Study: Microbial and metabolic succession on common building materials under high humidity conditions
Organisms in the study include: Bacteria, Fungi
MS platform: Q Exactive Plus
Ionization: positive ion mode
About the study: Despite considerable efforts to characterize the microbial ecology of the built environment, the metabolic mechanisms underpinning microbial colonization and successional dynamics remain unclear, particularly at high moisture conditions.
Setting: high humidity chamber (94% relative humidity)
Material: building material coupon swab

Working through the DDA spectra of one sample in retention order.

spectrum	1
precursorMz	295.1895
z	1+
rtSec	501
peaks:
115.039 | 18 (C5H7O3+)
125.060 | 4 (C7H9O2+)
127.112 | 8 (C8H15O+)
129.018 | 16 (C5H5O4+)
133.049 | 5 (C5H9O4+)
149.023 | 15 (C8H5O3+)
157.049 | 100 (C7H9O4+)
158.053 | 14
171.138 | 4
209.117 | 24 (C12H17O3+ loss of C5H10O)
//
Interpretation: C17H27O4+; most likely C17H26O4 as [M+H]+. No structure assigned. Estimated probability 0.72.

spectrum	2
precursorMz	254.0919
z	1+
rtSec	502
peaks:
155.060 | 78 (C10H7N2+ loss of C4H5NO2)
157.076 | 61 (C10H9N2+ loss of C4H3NO2)
185.071 | 52 (C11H9N2O+ loss of C3H3NO)
195.055 | 9 (C12H7N2O+ loss of C2H5NO)
209.070 | 4 (C13H9N2O+ loss of CH3NO)
213.065 | 10 (C12H9N2O2+ loss of C2H3N)
226.097 | 90 (C13H12N3O+ loss of CO)
227.080 | 8 (C13H11N2O2+ loss of HCN)
227.100 | 8
254.092 | 100 (C14H12N3O2+ (precursor))
//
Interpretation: The ion is C14H12N3O2+. Estimated probability 1.00.

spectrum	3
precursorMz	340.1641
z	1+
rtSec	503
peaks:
69.070 | 40 (C5H9+)
157.076 | 36 (C10H9N2+)
185.071 | 56 (C11H9N2O+)
213.065 | 26 (C12H9N2O2+)
226.097 | 21 (C13H12N3O+)
254.092 | 57 (C14H12N3O2+ loss of C5H10O)
255.075 | 100 (C14H11N2O3+ loss of C5H11N)
266.092 | 18 (C15H12N3O2+ loss of C4H10O)
272.102 | 71 (C14H14N3O3+ loss of C5H8)
284.102 | 40 (C15H14N3O3+ loss of C4H8)
//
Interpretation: C19H22N3O3+; most likely C19H21N3O3 as [M+H]+. No structure assigned. Estimated probability 0.96.
Structure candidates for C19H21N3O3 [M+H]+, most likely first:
  C=CC(C)(C)c1[nH]c2ccccc2c1C=C1NC(=O)C(C)(O)NC1=O 0.16
  Cristatumin A, C=CC(C)(C)c1[nH]c2ccccc2c1C=C1NC(=O)C(CO)NC1=O 0.06
  not listed 0.78

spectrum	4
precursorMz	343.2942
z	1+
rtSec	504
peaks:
69.070 | 4
130.065 | 10 (C9H8N+)
186.074 | 3
198.127 | 18
216.138 | 17
240.232 | 100 (C15H30NO+)
241.235 | 10
256.079 | 3
257.081 | 6
274.107 | 3
//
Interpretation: The ion is C19H39N2O3+. Estimated probability 0.95.

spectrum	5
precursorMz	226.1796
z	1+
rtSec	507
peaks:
81.070 | 38 (C6H9+)
95.086 | 32 (C7H11+)
107.086 | 21 (C8H11+)
114.091 | 22 (C6H12NO+)
117.980 | 22
121.101 | 23 (C9H13+)
163.148 | 42 (C12H19+ loss of CH5NO2)
180.174 | 100 (C12H22N+ loss of CH2O2)
208.170 | 23 (C13H22NO+ loss of H2O)
226.179 | 41 (C13H24NO2+ (precursor))
//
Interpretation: The ion is C13H24NO2+. Estimated probability 1.00.

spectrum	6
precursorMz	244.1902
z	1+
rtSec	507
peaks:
81.070 | 12 (C6H9+)
95.086 | 10 (C7H11+)
107.086 | 11 (C8H11+)
163.148 | 31 (C12H19+ loss of CH7NO3)
173.132 | 9 (C13H17+ loss of H9NO3)
180.174 | 53 (C12H22N+ loss of CH2O2 + H2O)
181.159 | 12 (C12H21O+ loss of CH5NO2)
198.185 | 12 (C12H24NO+ loss of CH2O2)
208.169 | 36 (C13H22NO+ loss of 2 H2O)
226.180 | 100 (C13H24NO2+ loss of H2O)
//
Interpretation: C13H26NO3+; most likely C13H25NO3 as [M+H]+. No structure assigned. Estimated probability 0.98.
Structure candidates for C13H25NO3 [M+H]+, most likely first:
  13-amino-13-oxotridecanoic acid, NC(=O)CCCCCCCCCCCC(=O)O (in silico) 0.21
  not listed 0.79

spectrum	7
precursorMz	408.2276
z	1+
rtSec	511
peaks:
69.070 | 13 (C5H9+)
194.096 | 99 (C14H12N+)
195.103 | 21
212.107 | 81 (C14H14NO+)
262.159 | 15 (C19H20N+)
280.169 | 42 (C19H22NO+)
322.154 | 100 (C19H20N3O2+ loss of C5H10O)
323.157 | 15
334.153 | 15 (C20H20N3O2+ loss of C4H10O)
352.164 | 17
//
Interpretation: C24H30N3O3+; most likely C24H29N3O3 as [M+H]+. No structure assigned. Estimated probability 0.99.

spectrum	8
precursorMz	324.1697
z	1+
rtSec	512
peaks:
69.070 | 13 (C5H9+)
185.071 | 10 (C11H9N2O+)
228.112 | 3 (C13H14N3O+ loss of C6H8O)
239.081 | 4 (C14H11N2O2+ loss of C5H11N)
240.112 | 4 (C14H14N3O+ loss of C5H8O)
255.100 | 12 (C14H13N3O2+•)
256.107 | 100 (C14H14N3O2+ loss of C5H8)
257.111 | 10
268.107 | 27 (C15H14N3O2+ loss of C4H8)
269.110 | 3
//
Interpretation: neoechinulin A, C19H21N3O2, [M+H]+, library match (level 2). SMILES C(=C)C(C)(C)c1[nH]c2ccccc2c1C=C1NC(=O)C(C)NC1=O Ambiguous: C=CC(C)(C)c1[nH]c2ccccc2c1Cc1[nH]c(=O)c(C)nc1O fits too.

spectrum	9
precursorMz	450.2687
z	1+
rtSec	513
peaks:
97.101 | 15 (C7H13+)
125.096 | 34 (C8H13O+)
171.101 | 59 (C9H15O3+)
189.112 | 31 (C9H17O4+)
227.127 | 100 (C12H19O4+)
228.132 | 12
245.138 | 87 (C12H21O5+)
380.128 | 12
397.221 | 12 (C21H33O7+ loss of 2 H2O + NH3)
415.231 | 15 (C21H35O8+ loss of H2O + NH3)
//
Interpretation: Ion formula probably C21H40NO9+.

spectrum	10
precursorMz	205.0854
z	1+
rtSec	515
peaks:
57.070 | 10 (C4H9+)
87.044 | 85 (C4H7O2+)
149.023 | 100 (C8H5O3+ loss of C4H8)
//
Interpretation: The ion is C12H13O3+. Estimated probability 1.00.

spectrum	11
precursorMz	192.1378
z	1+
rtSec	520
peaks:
59.050 | 23 (C3H7O+)
100.076 | 4 (C5H10NO+ loss of C7H8)
101.060 | 2
110.009 | 6
119.049 | 92 (C8H7O+ loss of C4H11N)
128.019 | 7
135.116 | 3
151.027 | 2
174.055 | 3
192.138 | 100 (C12H18NO+ (precursor))
//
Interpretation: The ion is C12H18NO+. Estimated probability 1.00.

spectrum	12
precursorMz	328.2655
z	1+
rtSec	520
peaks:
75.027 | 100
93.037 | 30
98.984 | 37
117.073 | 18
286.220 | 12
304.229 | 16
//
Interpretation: Unassigned.

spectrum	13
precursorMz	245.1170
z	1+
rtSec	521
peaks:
69.070 | 100 (C5H9+)
81.070 | 6 (C6H9+)
95.086 | 7 (C7H11+)
97.102 | 6 (C7H13+)
141.092 | 18 (C8H13O2+)
176.047 | 9
177.055 | 23 (C10H9O3+ loss of C5H8)
189.054 | 39 (C11H9O3+ loss of C4H8)
226.180 | 8
245.117 | 38 (C15H17O3+ (precursor))
//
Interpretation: The ion is C15H17O3+. Estimated probability 1.00.

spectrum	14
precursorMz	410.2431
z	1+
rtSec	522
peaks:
196.112 | 81 (C14H14N+)
210.127 | 21 (C15H16N+)
214.122 | 100 (C14H16NO+)
264.174 | 27 (C19H22N+)
270.123 | 50 (C15H16N3O2+)
282.184 | 65 (C19H24NO+)
324.169 | 33 (C19H22N3O2+ loss of C5H10O)
336.168 | 21
338.184 | 26
354.180 | 24 (C20H24N3O3+ loss of C4H8)
//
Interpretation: C24H32N3O3+; most likely C24H31N3O3 as [M+H]+. No structure assigned. Estimated probability 0.99.

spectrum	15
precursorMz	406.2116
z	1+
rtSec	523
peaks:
69.071 | 9 (C5H9+)
221.107 | 10 (C15H13N2+)
266.092 | 22 (C15H12N3O2+)
292.144 | 21 (C18H18N3O+)
318.121 | 9
319.130 | 20
320.138 | 100 (C19H18N3O2+ loss of C5H10O)
321.142 | 15
332.138 | 21 (C20H18N3O2+ loss of C4H10O)
334.154 | 12 (C20H20N3O2+ loss of C4H8O)
//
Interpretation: C24H28N3O3+; most likely C24H27N3O3 as [M+H]+. No structure assigned. Estimated probability 0.97.

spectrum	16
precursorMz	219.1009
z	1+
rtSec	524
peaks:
69.070 | 2 (C5H9+)
75.045 | 2 (C3H7O2+)
103.076 | 7 (C5H11O2+)
117.054 | 4 (C5H9O3+)
145.101 | 4 (C11H13+ loss of C2H2O3)
163.039 | 48 (C9H7O3+ loss of C4H8)
173.096 | 4 (C12H13O+ loss of CH2O2)
191.107 | 2 (C12H15O2+ loss of CO)
201.091 | 18 (C13H13O2+ loss of H2O)
219.101 | 100 (C13H15O3+ (precursor))
//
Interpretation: The ion is C13H15O3+. Estimated probability 1.00.

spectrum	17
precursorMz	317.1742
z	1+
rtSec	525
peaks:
163.038 | 42 (C9H7O3+)
201.091 | 18 (C13H13O2+)
205.050 | 21 (C11H9O4+)
215.106 | 38 (C14H15O2+)
219.101 | 100 (C13H15O3+ loss of C6H10O)
220.105 | 17
225.091 | 17
233.081 | 22 (C13H13O4+ loss of C6H12)
243.101 | 76 (C15H15O3+ loss of C4H10O)
299.165 | 22 (C19H23O3+ loss of H2O)
//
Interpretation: The ion is C19H25O4+. Estimated probability 1.00.

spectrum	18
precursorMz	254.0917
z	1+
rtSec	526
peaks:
130.065 | 3 (C9H8N+)
155.060 | 44 (C10H7N2+ loss of C4H5NO2)
157.076 | 20 (C10H9N2+ loss of C4H3NO2)
185.070 | 12 (C11H9N2O+ loss of C3H3NO)
209.070 | 5 (C13H9N2O+ loss of CH3NO)
226.097 | 67 (C13H12N3O+ loss of CO)
227.100 | 4
236.081 | 7 (C14H10N3O+ loss of H2O)
237.065 | 5 (C14H9N2O2+ loss of NH3)
254.092 | 100 (C14H12N3O2+ (precursor))
//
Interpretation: The ion is C14H12N3O2+. Estimated probability 1.00.

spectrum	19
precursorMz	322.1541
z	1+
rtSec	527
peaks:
69.070 | 14 (C5H9+)
155.060 | 11 (C10H7N2+)
157.076 | 4 (C10H9N2+)
226.097 | 27 (C13H12N3O+ loss of C6H8O)
238.097 | 4
253.084 | 9
254.092 | 100 (C14H12N3O2+ loss of C5H8)
255.095 | 11
266.092 | 35 (C15H12N3O2+ loss of C4H8)
267.095 | 4
//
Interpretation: The ion is C19H20N3O2+. Likely class: Indoles and derivatives. Estimated probability 1.00.

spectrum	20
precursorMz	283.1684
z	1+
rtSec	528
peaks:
69.070 | 3
91.055 | 3
107.049 | 100 (C7H7O+)
133.065 | 4 (C9H9O+)
147.080 | 4 (C10H11O+)
189.128 | 7 (C13H17O+ loss of C6H6O)
196.112 | 5
199.067 | 5
214.122 | 5
280.777 | 3
//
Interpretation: The ion is C19H23O2+. Estimated probability 1.00.
Structure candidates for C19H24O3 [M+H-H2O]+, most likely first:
  Centrolobol, Oc1ccc(CCCCC(O)CCc2ccc(O)cc2)cc1 0.10
  not listed 0.90

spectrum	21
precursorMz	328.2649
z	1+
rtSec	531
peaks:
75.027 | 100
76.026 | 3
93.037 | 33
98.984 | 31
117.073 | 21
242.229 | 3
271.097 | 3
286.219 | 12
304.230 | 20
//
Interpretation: Not annotated.

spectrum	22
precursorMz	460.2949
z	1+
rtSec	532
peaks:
108.045 | 8 (C6H6NO+)
196.112 | 75 (C14H14N+)
208.112 | 6 (C15H14N+)
210.126 | 5
264.174 | 100 (C19H22N+)
265.178 | 17
276.175 | 14 (C20H22N+)
332.236 | 38 (C24H30N+)
336.169 | 46 (C20H22N3O2+)
404.234 | 19 (C25H30N3O2+ loss of C4H8)
//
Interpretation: C29H38N3O2+; most likely C29H37N3O2 as [M+H]+. No structure assigned. Estimated probability 0.94.

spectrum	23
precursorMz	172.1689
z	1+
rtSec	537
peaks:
57.070 | 2 (C4H9+)
67.055 | 4 (C5H7+)
74.060 | 4 (C3H8NO+ loss of C7H14)
88.076 | 12 (C4H10NO+ loss of C6H12)
102.092 | 8 (C5H12NO+ loss of C5H10)
109.101 | 6 (C8H13+ loss of C2H9NO)
130.966 | 7
132.003 | 5
155.070 | 3
172.169 | 100 (C10H22NO+ (precursor))
//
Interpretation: C10H22NO+; most likely C10H21NO as [M+H]+. No structure assigned. Estimated probability 0.95.
Structure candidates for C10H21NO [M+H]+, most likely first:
  Decanamide, CCCCCCCCCC(N)=O 0.19
  N,N-Dimethyloctanamide, CCCCCCCC(=O)N(C)C 0.08
  not listed 0.73

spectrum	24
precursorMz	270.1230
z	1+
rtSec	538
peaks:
93.070 | 2
107.086 | 2
130.065 | 3
143.073 | 100 (C10H9N+•)
144.080 | 8
170.083 | 8
171.091 | 48 (C11H11N2+ loss of C4H5NO2)
199.086 | 14 (C12H11N2O+ loss of C3H5NO)
230.211 | 3
270.123 | 98 (C15H16N3O2+ (precursor))
//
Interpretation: The ion is C15H16N3O2+. Estimated probability 0.99.

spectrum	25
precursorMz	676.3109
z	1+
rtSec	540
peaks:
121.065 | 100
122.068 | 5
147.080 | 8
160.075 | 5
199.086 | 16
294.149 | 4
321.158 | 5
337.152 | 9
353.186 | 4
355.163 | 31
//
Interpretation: Unassigned.

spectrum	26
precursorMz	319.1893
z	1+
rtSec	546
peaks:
69.070 | 13 (C5H9+)
71.086 | 15 (C5H11+)
175.039 | 8 (C10H7O3+)
194.117 | 8
217.122 | 32 (C14H17O2+)
219.101 | 10 (C13H15O3+)
235.132 | 10 (C14H19O3+ loss of C5H8O)
245.117 | 100 (C15H17O3+ loss of C4H10O)
246.120 | 11
263.127 | 9 (C15H19O4+ loss of C4H8)
//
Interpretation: C19H27O4+; most likely C19H26O4 as [M+H]+. No structure assigned. Estimated probability 0.76.

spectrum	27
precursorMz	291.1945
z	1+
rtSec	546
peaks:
69.070 | 40 (C5H9+)
71.086 | 11 (C5H11+)
105.033 | 8 (C7H5O+)
137.060 | 7 (C8H9O2+)
194.883 | 7
205.122 | 10 (C13H17O2+ loss of C5H10O)
217.122 | 100 (C14H17O2+ loss of C4H10O)
223.132 | 11 (C13H19O3+ loss of C5H8)
235.133 | 41 (C14H19O3+ loss of C4H8)
273.184 | 26 (C18H25O2+ loss of H2O)
//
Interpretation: The ion is C18H27O3+. Estimated probability 1.00.

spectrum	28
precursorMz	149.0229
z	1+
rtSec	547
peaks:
59.050 | 5
65.039 | 2 (C5H5+ loss of C3O3)
73.065 | 12
87.044 | 1
93.034 | 2 (C6H5O+ loss of C2O2)
105.033 | 1 (C7H5O+ loss of CO2)
111.044 | 1
121.028 | 14 (C7H5O2+ loss of CO)
149.023 | 100 (C8H5O3+ (precursor))
//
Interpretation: The ion is C8H5O3+. May be an in-source fragment. Estimated probability 1.00.

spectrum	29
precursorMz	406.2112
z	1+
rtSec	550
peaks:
69.070 | 8 (C5H9+)
266.092 | 100 (C15H12N3O2+)
267.095 | 13
278.092 | 21 (C16H12N3O2+)
320.138 | 50 (C19H18N3O2+ loss of C5H10O)
321.141 | 8
332.138 | 9 (C20H18N3O2+ loss of C4H10O)
334.154 | 42 (C20H20N3O2+ loss of C4H8O)
338.148 | 21 (C19H20N3O3+ loss of C5H8)
350.149 | 17 (C20H20N3O3+ loss of C4H8)
//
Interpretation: C24H28N3O3+; most likely C24H27N3O3 as [M+H]+. No structure assigned. Estimated probability 0.98.
Structure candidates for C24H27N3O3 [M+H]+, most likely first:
  C=CC(C)(C)c1[nH]c2ccc(CC3OC3(C)C)cc2c1C=c1[nH]c(=O)c(=C)[nH]c1=O 0.08
  C=CC(C)(C)c1[nH]c2ccc(CC(O)C(=C)C)cc2c1C=c1[nH]c(=O)c(=C)[nH]c1=O (in silico) 0.04
  not listed 0.88

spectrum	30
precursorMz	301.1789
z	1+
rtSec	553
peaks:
81.070 | 5 (C6H9+)
173.060 | 6 (C11H9O2+)
185.060 | 5 (C12H9O2+)
189.055 | 5 (C11H9O3+)
189.091 | 45 (C12H13O2+)
227.109 | 5
245.117 | 100 (C15H17O3+ loss of C4H8)
246.120 | 7
259.133 | 12 (C16H19O3+ loss of C3H6)
301.179 | 17 (C19H25O3+ (precursor))
//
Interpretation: The ion is C19H25O3+. Estimated probability 1.00.

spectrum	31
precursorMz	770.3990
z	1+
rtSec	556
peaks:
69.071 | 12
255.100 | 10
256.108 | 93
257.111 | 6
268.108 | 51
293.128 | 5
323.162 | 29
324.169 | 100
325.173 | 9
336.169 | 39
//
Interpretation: No annotation.

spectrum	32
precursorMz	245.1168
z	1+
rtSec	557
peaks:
69.071 | 100 (C5H9+)
70.074 | 3
111.044 | 3
135.117 | 3
141.091 | 3
161.060 | 3
176.047 | 16 (C10H8O3+•)
177.054 | 18 (C10H9O3+ loss of C5H8)
189.054 | 35 (C11H9O3+ loss of C4H8)
245.117 | 56 (C15H17O3+ (precursor))
//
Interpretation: The ion is C15H17O3+. Estimated probability 1.00.

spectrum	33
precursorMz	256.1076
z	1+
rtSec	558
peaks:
156.067 | 8 (C10H8N2+•)
157.075 | 9 (C10H9N2+ loss of C4H5NO2)
163.075 | 8 (C10H11O2+ loss of C4H3N3)
183.092 | 6 (C12H11N2+ loss of C2H3NO2)
185.071 | 28 (C11H9N2O+ loss of C3H5NO)
185.107 | 6 (C12H13N2+ loss of C2HNO2)
215.031 | 9
228.113 | 6 (C13H14N3O+ loss of CO)
239.081 | 10 (C14H11N2O2+ loss of NH3)
256.108 | 100 (C14H14N3O2+ (precursor))
//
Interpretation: The ion is C14H14N3O2+. Estimated probability 1.00. May be an in-source fragment of 31.

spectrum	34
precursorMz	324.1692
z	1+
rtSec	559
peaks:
69.070 | 37 (C5H9+)
156.068 | 5
185.071 | 8 (C11H9N2O+)
238.097 | 3 (C14H12N3O+ loss of C5H10O)
255.100 | 27 (C14H13N3O2+•)
256.107 | 100 (C14H14N3O2+ loss of C5H8)
257.111 | 10
268.108 | 29 (C15H14N3O2+ loss of C4H8)
308.138 | 4
324.169 | 12 (C19H22N3O2+ (precursor))
//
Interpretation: C19H21N3O2, seen as [M+H]+. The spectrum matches neoechinulin A, C=CC(C)(C)c1[nH]c2ccccc2c1C=C1NC(=O)C(C)NC1=O (MSI level 2). Ambiguous: C=CC(C)(C)c1[nH]c2ccccc2c1Cc1[nH]c(=O)c(C)nc1O fits too. Co-elutes with 31, which gives this ion as a fragment: possibly formed in the source.

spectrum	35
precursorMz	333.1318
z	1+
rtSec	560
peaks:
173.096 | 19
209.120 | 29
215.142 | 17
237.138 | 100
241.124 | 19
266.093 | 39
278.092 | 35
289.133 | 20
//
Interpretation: Not annotated.

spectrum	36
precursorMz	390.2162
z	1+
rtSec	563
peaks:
69.070 | 37 (C5H9+)
226.097 | 9 (C13H12N3O+)
253.084 | 17 (C14H11N3O2+•)
254.092 | 100 (C14H12N3O2+)
255.095 | 11
266.092 | 62 (C15H12N3O2+)
306.123 | 10 (C18H16N3O2+ loss of C6H12)
321.146 | 32 (C19H19N3O2+•)
322.153 | 32
334.153 | 39
//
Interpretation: C24H28N3O2+; most likely C24H27N3O2 as [M+H]+. No structure assigned. Likely class: Indoles and derivatives. Estimated probability 1.00.
Structure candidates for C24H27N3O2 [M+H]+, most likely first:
  C=CC(C)(C)c1[nH]c2c(CC=C(C)C)cccc2c1C=c1nc(O)c(=C)[nH]c1=O 0.12
  C=CC(C)(C)c1[nH]c2cc(CC=C(C)C)ccc2c1C=c1nc(O)c(=C)nc1O 0.10
  C=CC(C)(C)c1[nH]c2ccc(CC=C(C)C)cc2c1C=c1nc(O)c(=C)[nH]c1=O 0.07
  not listed 0.71

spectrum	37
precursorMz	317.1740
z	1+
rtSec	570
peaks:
69.070 | 21 (C5H9+)
187.038 | 22 (C11H7O3+)
201.054 | 30 (C12H9O3+)
205.049 | 46 (C11H9O4+)
215.106 | 52 (C14H15O2+)
219.101 | 25 (C13H15O3+ loss of C6H10O)
225.091 | 24
233.080 | 52 (C13H13O4+ loss of C6H12)
243.101 | 100 (C15H15O3+ loss of C4H10O)
261.111 | 35 (C15H17O4+ loss of C4H8)
//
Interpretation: C19H25O4+; most likely C19H24O4 as [M+H]+. No structure assigned. Estimated probability 0.86.

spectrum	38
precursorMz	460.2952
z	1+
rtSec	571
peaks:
69.071 | 44 (C5H9+)
251.167 | 31 (C18H21N+•)
264.174 | 57 (C19H22N+)
276.174 | 30 (C20H22N+)
304.169 | 33 (C21H22NO+)
324.169 | 60 (C19H22N3O2+)
332.236 | 35 (C24H30N+)
336.169 | 100 (C20H22N3O2+)
392.233 | 32 (C24H30N3O2+ loss of C5H8)
404.233 | 55 (C25H30N3O2+ loss of C4H8)
//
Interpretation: C29H38N3O2+; most likely C29H37N3O2 as [M+H]+. No structure assigned. Estimated probability 0.99.
Structure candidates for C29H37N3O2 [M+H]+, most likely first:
  Cristatin A, C=CC(C)(C)c1[nH]c2c(CC=C(C)C)c(CC=C(C)C)ccc2c1C=C1NC(=O)C(C)NC1=O 0.14
  C=CC(C)(C)c1[nH]c2c(C=CC(=C)C)cc(CC=C(C)C)cc2c1CC1N=C(O)C(C)N=C1O (in silico) 0.10
  not listed 0.76
